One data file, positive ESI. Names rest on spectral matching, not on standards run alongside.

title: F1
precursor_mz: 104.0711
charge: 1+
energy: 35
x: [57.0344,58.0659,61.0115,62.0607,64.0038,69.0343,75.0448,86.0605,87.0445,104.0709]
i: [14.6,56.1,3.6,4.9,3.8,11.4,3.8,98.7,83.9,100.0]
annotation: ["C3H5O+ loss of CH5NO","C3H8N+ loss of CH2O2",null,"C2H8NO+ loss of C2H2O",null,"C4H5O+ loss of H2O + NH3",null,"C4H8NO+ loss of H2O","C4H7O2+ loss of NH3","precursor"]
ID: Likely formula C4H9NO2 ([M+H]+, ion C4H10NO2+). Estimated probability 0.91. Elutes at 1263 s.
Structure candidates for C4H9NO2 [M+H]+, most likely first: gamma-Aminobutyric acid, NCCCC(=O)O, p=36%; none of these, p=64%

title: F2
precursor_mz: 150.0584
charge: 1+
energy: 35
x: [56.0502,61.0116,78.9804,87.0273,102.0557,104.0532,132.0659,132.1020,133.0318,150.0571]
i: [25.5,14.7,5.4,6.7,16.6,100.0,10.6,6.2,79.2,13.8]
annotation: ["C3H6N+ loss of C2H6O2S","C2H5S+ loss of C3H7NO2",null,"C4H7S+ loss of CH5NO2","C4H8NO2+ loss of CH4S","C4H10NS+ loss of CH2O2",null,null,"C5H9O2S+ loss of NH3","precursor"]
ID: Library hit: Methionine; C5H11NO2S; [M+H]+; CSCCC(N)C(=O)O. Class: Organic acids and derivatives > Carboxylic acids and derivatives. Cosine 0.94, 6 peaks. Elutes at 1264 s.

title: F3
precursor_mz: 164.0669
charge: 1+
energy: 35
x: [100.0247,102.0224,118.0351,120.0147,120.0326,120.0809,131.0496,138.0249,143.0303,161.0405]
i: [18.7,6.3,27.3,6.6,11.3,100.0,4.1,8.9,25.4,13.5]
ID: No annotation. Elutes at 1264 s.

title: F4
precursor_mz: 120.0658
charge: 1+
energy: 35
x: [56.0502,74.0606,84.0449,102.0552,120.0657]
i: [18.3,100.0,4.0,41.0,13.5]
annotation: ["C3H6N+ loss of CH2O2 + H2O","C3H8NO+ loss of CH2O2",null,"C4H8NO2+ loss of H2O","precursor"]
ID: Likely formula C4H9NO3 ([M+H]+, ion C4H10NO3+). Likely class: Carboxylic acids and derivatives. Estimated probability 1.00. Elutes at 1267 s.

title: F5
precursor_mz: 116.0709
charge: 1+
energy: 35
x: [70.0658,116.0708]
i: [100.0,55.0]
annotation: ["C4H8N+ loss of CH2O2","precursor"]
ID: The ion is C5H10NO2+. Possibly formed in the source. Estimated probability 0.98. Elutes at 1270 s.

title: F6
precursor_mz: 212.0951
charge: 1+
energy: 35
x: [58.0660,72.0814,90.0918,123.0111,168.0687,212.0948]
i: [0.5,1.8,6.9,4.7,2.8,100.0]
annotation: ["C3H8N+ loss of C4H10O4S","C4H10N+ loss of C3H8O4S","C4H12NO+ loss of C3H6O3S","C3H7O3S+ loss of C4H11NO","C5H14NO3S+ loss of C2H4O","precursor"]
ID: The ion is C7H18NO4S+. Likely class: Organic sulfonic acids and derivatives. Estimated probability 1.00. Elutes at 1273 s.

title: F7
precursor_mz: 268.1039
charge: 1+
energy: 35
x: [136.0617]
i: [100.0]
annotation: ["C5H6N5+ loss of C5H8O4"]
ID: The ion is C10H14N5O4+. Estimated probability 0.99. Elutes at 1277 s.

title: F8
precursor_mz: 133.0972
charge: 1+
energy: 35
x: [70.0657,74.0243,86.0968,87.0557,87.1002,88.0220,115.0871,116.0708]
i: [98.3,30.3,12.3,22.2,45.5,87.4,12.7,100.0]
annotation: ["C4H8N+ loss of CH5NO2","C2H4NO2+ loss of C3H9N",null,"C3H7N2O+ loss of C2H6O",null,null,"C5H11N2O+ loss of H2O","C5H10NO2+ loss of NH3"]
ID: Likely formula C5H12N2O2 ([M+H]+, ion C5H13N2O2+). Likely class: Carboxylic acids and derivatives. Estimated probability 0.91. Elutes at 1277 s.
Structure candidates for C5H12N2O2 [M+H]+, most likely first: Ornithine, NCCCC(N)C(=O)O, p=25%; none of these, p=75%

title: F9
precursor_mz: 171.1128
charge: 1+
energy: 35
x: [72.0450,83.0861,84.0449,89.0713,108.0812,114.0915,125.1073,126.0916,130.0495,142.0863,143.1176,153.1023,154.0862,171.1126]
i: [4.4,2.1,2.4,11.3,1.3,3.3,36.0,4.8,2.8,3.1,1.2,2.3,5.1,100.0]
annotation: ["C3H6NO+ loss of C5H9NO","C6H11+ loss of C2H4N2O2","C4H6NO+ loss of C4H9NO","C3H9N2O+ loss of C5H6O",null,"C6H12NO+ loss of C2H3NO","C7H13N2+ loss of CH2O2","C7H12NO+ loss of CH3NO",null,"C7H12NO2+ loss of CH3N",null,"C8H13N2O+ loss of H2O","C8H12NO2+ loss of NH3","precursor"]
ID: The ion is C8H15N2O2+. Estimated probability 0.99. Elutes at 1283 s.

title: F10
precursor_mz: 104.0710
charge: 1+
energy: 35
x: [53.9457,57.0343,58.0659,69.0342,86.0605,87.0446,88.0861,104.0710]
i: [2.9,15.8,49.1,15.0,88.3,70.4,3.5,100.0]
annotation: [null,"C3H5O+ loss of CH5NO","C3H8N+ loss of CH2O2","C4H5O+ loss of H2O + NH3","C4H8NO+ loss of H2O","C4H7O2+ loss of NH3",null,"precursor"]
ID: Likely formula C4H9NO2 ([M+H]+, ion C4H10NO2+). Estimated probability 0.92. Elutes at 1286 s.
Structure candidates for C4H9NO2 [M+H]+, most likely first: gamma-Aminobutyric acid, NCCCC(=O)O, p=36%; none of these, p=64%

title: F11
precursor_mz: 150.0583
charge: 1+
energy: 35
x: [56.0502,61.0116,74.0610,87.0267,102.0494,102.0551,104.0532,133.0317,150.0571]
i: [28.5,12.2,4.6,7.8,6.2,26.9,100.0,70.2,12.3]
annotation: ["C3H6N+ loss of C2H6O2S","C2H5S+ loss of C3H7NO2","C3H8NO+ loss of C2H4OS","C4H7S+ loss of CH5NO2",null,"C4H8NO2+ loss of CH4S","C4H10NS+ loss of CH2O2","C5H9O2S+ loss of NH3","precursor"]
ID: Putatively Methionine (C5H11NO2S, [M+H]+): CSCCC(N)C(=O)O. Class: Organic acids and derivatives > Carboxylic acids and derivatives. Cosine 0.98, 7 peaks. Elutes at 1286 s.

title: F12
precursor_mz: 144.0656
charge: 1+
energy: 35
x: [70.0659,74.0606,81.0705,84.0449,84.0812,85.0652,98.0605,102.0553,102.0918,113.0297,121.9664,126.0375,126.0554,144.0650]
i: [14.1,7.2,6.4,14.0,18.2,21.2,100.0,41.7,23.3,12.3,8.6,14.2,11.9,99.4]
annotation: ["C4H8N+ loss of C2H2O3","C3H8NO+ loss of C3H2O2",null,"C4H6NO+ loss of C2H4O2",null,"C5H9O+ loss of CHNO2","C5H8NO+ loss of CH2O2","C4H8NO2+ loss of C2H2O",null,null,null,null,"C6H8NO2+ loss of H2O","precursor"]
ID: The ion is C6H10NO3+. Estimated probability 0.99. Elutes at 1290 s.
Structure candidates for C6H11NO4 [M+H-H2O]+, most likely first: Aminoadipate, NC(CCCC(=O)O)C(=O)O, p=8%; 2-Amino-3-methylpentanedioic acid, CC(CC(=O)O)C(N)C(=O)O, p=5%; none of these, p=87%

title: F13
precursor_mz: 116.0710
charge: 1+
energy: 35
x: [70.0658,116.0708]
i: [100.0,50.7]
annotation: ["C4H8N+ loss of CH2O2","precursor"]
ID: The ion is C5H10NO2+. Likely class: Carboxylic acids and derivatives. Possibly formed in the source. Estimated probability 1.00. Elutes at 1293 s.

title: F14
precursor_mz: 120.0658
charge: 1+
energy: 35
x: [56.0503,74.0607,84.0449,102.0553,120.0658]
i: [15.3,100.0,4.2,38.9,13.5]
annotation: ["C3H6N+ loss of CH2O2 + H2O","C3H8NO+ loss of CH2O2","C4H6NO+ loss of 2 H2O","C4H8NO2+ loss of H2O","precursor"]
ID: Likely formula C4H9NO3 ([M+H]+, ion C4H10NO3+). Likely class: Carboxylic acids and derivatives. Estimated probability 1.00. Elutes at 1293 s.

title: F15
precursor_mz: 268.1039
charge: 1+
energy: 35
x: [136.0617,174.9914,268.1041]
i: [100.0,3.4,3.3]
annotation: ["C5H6N5+ loss of C5H8O4",null,"precursor"]
ID: The ion is C10H14N5O4+. Estimated probability 0.99. Elutes at 1299 s.
Structure candidates for C10H13N5O4 [M+H]+, most likely first: Adenosine, Nc1ncnc2c1ncn2C1OC(CO)C(O)C1O, p=5%; 2-(hydroxymethyl)-5-(2-imino-1H-purin-9-yl)oxolane-3,4-diol, N=c1nc2c(c[nH]1)ncn2C1OC(CO)C(O)C1O, p=5%; Nc1nncc2c1ncn2C1OC(CO)C(O)C1O, p=3%; none of these, p=87%

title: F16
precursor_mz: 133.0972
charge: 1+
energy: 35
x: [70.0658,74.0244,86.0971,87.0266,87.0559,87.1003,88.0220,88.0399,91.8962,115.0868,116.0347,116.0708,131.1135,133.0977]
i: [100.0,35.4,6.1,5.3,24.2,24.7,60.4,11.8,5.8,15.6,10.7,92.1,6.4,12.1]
annotation: ["C4H8N+ loss of CH5NO2","C2H4NO2+ loss of C3H9N",null,null,"C3H7N2O+ loss of C2H6O",null,null,"C3H6NO2+ loss of C2H7N",null,"C5H11N2O+ loss of H2O",null,"C5H10NO2+ loss of NH3",null,"precursor"]
ID: Likely formula C5H12N2O2 ([M+H]+, ion C5H13N2O2+). Likely class: Carboxylic acids and derivatives. Estimated probability 0.91. Elutes at 1299 s.
Structure candidates for C5H12N2O2 [M+H]+, most likely first: Ornithine, NCCCC(N)C(=O)O, p=25%; none of these, p=75%

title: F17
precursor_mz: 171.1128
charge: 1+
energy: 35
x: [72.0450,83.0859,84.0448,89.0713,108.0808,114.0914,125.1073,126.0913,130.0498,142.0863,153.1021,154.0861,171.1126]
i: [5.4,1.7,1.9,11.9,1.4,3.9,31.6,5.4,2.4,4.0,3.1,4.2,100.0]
annotation: ["C3H6NO+ loss of C5H9NO","C6H11+ loss of C2H4N2O2","C4H6NO+ loss of C4H9NO","C3H9N2O+ loss of C5H6O","C7H10N+ loss of CH5NO2","C6H12NO+ loss of C2H3NO","C7H13N2+ loss of CH2O2","C7H12NO+ loss of CH3NO",null,"C7H12NO2+ loss of CH3N","C8H13N2O+ loss of H2O","C8H12NO2+ loss of NH3","precursor"]
ID: The ion is C8H15N2O2+. Estimated probability 0.99. Elutes at 1306 s.

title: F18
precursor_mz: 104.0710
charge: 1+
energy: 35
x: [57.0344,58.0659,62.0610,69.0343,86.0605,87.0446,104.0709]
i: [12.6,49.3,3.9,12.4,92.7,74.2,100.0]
annotation: ["C3H5O+ loss of CH5NO","C3H8N+ loss of CH2O2","C2H8NO+ loss of C2H2O","C4H5O+ loss of H2O + NH3","C4H8NO+ loss of H2O","C4H7O2+ loss of NH3","precursor"]
ID: Likely formula C4H9NO2 ([M+H]+, ion C4H10NO2+). Estimated probability 0.92. Elutes at 1309 s.
Structure candidates for C4H9NO2 [M+H]+, most likely first: gamma-Aminobutyric acid, NCCCC(=O)O, p=36%; none of these, p=64%

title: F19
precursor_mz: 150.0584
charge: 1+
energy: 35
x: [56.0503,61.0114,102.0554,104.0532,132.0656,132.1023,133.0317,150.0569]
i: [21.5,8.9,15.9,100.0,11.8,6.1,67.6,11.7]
annotation: ["C3H6N+ loss of C2H6O2S","C2H5S+ loss of C3H7NO2","C4H8NO2+ loss of CH4S","C4H10NS+ loss of CH2O2",null,null,"C5H9O2S+ loss of NH3","precursor"]
ID: C5H11NO2S, seen as [M+H]+. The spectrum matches Methionine, CSCCC(N)C(=O)O (MSI level 2). (Organic acids and derivatives > Carboxylic acids and derivatives). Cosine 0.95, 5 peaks. Elutes at 1309 s.

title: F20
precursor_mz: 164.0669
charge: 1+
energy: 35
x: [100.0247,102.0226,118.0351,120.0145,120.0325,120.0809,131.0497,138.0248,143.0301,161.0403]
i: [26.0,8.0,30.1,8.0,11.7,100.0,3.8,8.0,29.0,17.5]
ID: Unknown. Elutes at 1309 s.

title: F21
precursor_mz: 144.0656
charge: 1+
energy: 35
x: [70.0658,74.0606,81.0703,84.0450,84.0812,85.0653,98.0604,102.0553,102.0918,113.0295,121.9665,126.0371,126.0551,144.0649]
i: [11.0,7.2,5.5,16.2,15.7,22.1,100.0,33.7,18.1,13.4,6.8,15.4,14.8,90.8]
annotation: ["C4H8N+ loss of C2H2O3","C3H8NO+ loss of C3H2O2",null,"C4H6NO+ loss of C2H4O2",null,"C5H9O+ loss of CHNO2","C5H8NO+ loss of CH2O2","C4H8NO2+ loss of C2H2O",null,null,null,null,"C6H8NO2+ loss of H2O","precursor"]
ID: The ion is C6H10NO3+. Estimated probability 0.99. Elutes at 1313 s.
Structure candidates for C6H11NO4 [M+H-H2O]+, most likely first: Aminoadipate, NC(CCCC(=O)O)C(=O)O, p=8%; 2-Amino-3-methylpentanedioic acid, CC(CC(=O)O)C(N)C(=O)O, p=5%; none of these, p=87%

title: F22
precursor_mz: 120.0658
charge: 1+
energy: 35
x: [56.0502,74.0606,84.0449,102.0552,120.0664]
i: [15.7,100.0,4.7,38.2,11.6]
annotation: ["C3H6N+ loss of CH2O2 + H2O","C3H8NO+ loss of CH2O2","C4H6NO+ loss of 2 H2O","C4H8NO2+ loss of H2O","precursor"]
ID: Likely formula C4H9NO3 ([M+H]+, ion C4H10NO3+). Likely class: Carboxylic acids and derivatives. Estimated probability 1.00. Elutes at 1315 s.

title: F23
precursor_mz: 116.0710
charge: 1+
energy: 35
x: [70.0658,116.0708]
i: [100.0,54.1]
annotation: ["C4H8N+ loss of CH2O2","precursor"]
ID: The ion is C5H10NO2+. Likely class: Carboxylic acids and derivatives. Possibly formed in the source. Estimated probability 1.00. Elutes at 1316 s.

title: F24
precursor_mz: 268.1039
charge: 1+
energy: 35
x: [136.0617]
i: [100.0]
annotation: ["C5H6N5+ loss of C5H8O4"]
ID: The ion is C10H14N5O4+. Estimated probability 0.93. Elutes at 1322 s.
Structure candidates for C10H13N5O4 [M+H]+, most likely first: 2-(hydroxymethyl)-5-(2-imino-1H-purin-9-yl)oxolane-3,4-diol, N=c1nc2c(c[nH]1)ncn2C1OC(CO)C(O)C1O, p=10%; Adenosine, Nc1ncnc2c1ncn2C1OC(CO)C(O)C1O, p=7%; 2-(6-aminopurin-9-yl)oxane-3,4,5-triol, Nc1ncnc2c1ncn2C1OCC(O)C(O)C1O, p=3%; none of these, p=80%

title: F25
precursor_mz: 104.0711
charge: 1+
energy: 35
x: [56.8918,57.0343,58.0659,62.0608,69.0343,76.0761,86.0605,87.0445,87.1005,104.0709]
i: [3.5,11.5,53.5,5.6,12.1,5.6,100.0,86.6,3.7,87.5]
annotation: [null,"C3H5O+ loss of CH5NO","C3H8N+ loss of CH2O2","C2H8NO+ loss of C2H2O","C4H5O+ loss of H2O + NH3","C3H10NO+ loss of CO","C4H8NO+ loss of H2O","C4H7O2+ loss of NH3",null,"precursor"]
ID: Likely formula C4H9NO2 ([M+H]+, ion C4H10NO2+). Estimated probability 0.92. Elutes at 1332 s.
Structure candidates for C4H9NO2 [M+H]+, most likely first: gamma-Aminobutyric acid, NCCCC(=O)O, p=36%; none of these, p=64%

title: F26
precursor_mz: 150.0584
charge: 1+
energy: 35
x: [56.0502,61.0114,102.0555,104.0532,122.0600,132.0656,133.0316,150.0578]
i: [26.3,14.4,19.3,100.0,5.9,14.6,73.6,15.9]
annotation: ["C3H6N+ loss of C2H6O2S","C2H5S+ loss of C3H7NO2","C4H8NO2+ loss of CH4S","C4H10NS+ loss of CH2O2",null,null,"C5H9O2S+ loss of NH3","precursor"]
ID: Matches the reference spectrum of Methionine. Formula C5H11NO2S, ion [M+H]+, structure CSCCC(N)C(=O)O. Class: Organic acids and derivatives > Carboxylic acids and derivatives. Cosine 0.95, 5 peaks. Elutes at 1332 s.

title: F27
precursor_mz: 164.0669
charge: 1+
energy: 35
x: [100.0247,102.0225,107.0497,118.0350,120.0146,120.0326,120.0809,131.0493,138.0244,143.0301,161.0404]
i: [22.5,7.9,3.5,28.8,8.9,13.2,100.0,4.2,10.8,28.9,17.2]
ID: No confident match or formula. Elutes at 1332 s.

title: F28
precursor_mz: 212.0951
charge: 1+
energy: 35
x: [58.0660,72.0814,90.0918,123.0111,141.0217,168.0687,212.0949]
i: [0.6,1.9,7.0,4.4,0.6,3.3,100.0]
annotation: ["C3H8N+ loss of C4H10O4S","C4H10N+ loss of C3H8O4S","C4H12NO+ loss of C3H6O3S","C3H7O3S+ loss of C4H11NO","C3H9O4S+ loss of C4H9N","C5H14NO3S+ loss of C2H4O","precursor"]
ID: The ion is C7H18NO4S+. Likely class: Organic sulfonic acids and derivatives. Estimated probability 1.00. Elutes at 1335 s.

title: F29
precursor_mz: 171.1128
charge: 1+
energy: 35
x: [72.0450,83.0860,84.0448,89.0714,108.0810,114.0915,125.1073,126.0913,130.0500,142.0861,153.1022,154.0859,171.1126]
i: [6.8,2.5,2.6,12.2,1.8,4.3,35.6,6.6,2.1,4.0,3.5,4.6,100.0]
annotation: ["C3H6NO+ loss of C5H9NO","C6H11+ loss of C2H4N2O2","C4H6NO+ loss of C4H9NO","C3H9N2O+ loss of C5H6O","C7H10N+ loss of CH5NO2","C6H12NO+ loss of C2H3NO","C7H13N2+ loss of CH2O2","C7H12NO+ loss of CH3NO",null,"C7H12NO2+ loss of CH3N","C8H13N2O+ loss of H2O","C8H12NO2+ loss of NH3","precursor"]
ID: The ion is C8H15N2O2+. Estimated probability 0.99. Elutes at 1335 s.

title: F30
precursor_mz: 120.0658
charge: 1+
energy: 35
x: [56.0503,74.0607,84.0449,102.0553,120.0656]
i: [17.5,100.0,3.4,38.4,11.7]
annotation: ["C3H6N+ loss of CH2O2 + H2O","C3H8NO+ loss of CH2O2",null,"C4H8NO2+ loss of H2O","precursor"]
ID: Likely formula C4H9NO3 ([M+H]+, ion C4H10NO3+). Likely class: Carboxylic acids and derivatives. Estimated probability 1.00. Elutes at 1338 s.

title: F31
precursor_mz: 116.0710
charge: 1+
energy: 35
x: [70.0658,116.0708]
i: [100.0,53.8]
annotation: ["C4H8N+ loss of CH2O2","precursor"]
ID: The ion is C5H10NO2+. Likely class: Carboxylic acids and derivatives. Possibly formed in the source. Estimated probability 1.00. Elutes at 1338 s.

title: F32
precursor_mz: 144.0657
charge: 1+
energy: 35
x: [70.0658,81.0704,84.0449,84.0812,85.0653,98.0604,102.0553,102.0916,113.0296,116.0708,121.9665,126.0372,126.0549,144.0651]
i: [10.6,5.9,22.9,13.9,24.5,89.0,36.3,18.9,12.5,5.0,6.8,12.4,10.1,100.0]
annotation: ["C4H8N+ loss of C2H2O3",null,"C4H6NO+ loss of C2H4O2",null,"C5H9O+ loss of CHNO2","C5H8NO+ loss of CH2O2","C4H8NO2+ loss of C2H2O",null,null,"C5H10NO2+ loss of CO",null,null,"C6H8NO2+ loss of H2O","precursor"]
ID: The ion is C6H10NO3+. Estimated probability 0.99. Elutes at 1342 s.
Structure candidates for C6H11NO4 [M+H-H2O]+, most likely first: Aminoadipate, NC(CCCC(=O)O)C(=O)O, p=8%; 2-Amino-3-methylpentanedioic acid, CC(CC(=O)O)C(N)C(=O)O, p=5%; none of these, p=87%

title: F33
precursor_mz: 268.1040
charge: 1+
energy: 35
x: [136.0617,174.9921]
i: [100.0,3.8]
annotation: ["C5H6N5+ loss of C5H8O4",null]
ID: The ion is C10H14N5O4+. Estimated probability 0.94. Elutes at 1345 s.
Structure candidates for C10H13N5O4 [M+H]+, most likely first: 2-(hydroxymethyl)-5-(2-imino-1H-purin-9-yl)oxolane-3,4-diol, N=c1nc2c(c[nH]1)ncn2C1OC(CO)C(O)C1O, p=11%; Adenosine, Nc1ncnc2c1ncn2C1OC(CO)C(O)C1O, p=8%; Nc1nncc2c1ncn2C1OC(CO)C(O)C1O, p=4%; none of these, p=77%

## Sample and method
Sample origin: Saccharomyces cerevisiae
Instrument: Thermo Q Exactive Orbitrap
Medium: yeast Synthetic Complete Medium
Genotype: histone H3 H113N mutant
Extract: 80% methanol
Material: yeast cells
Dataset: A pathogenic role for histone H3 copper reductase activity in a yeast model of Friedreich’s Ataxia
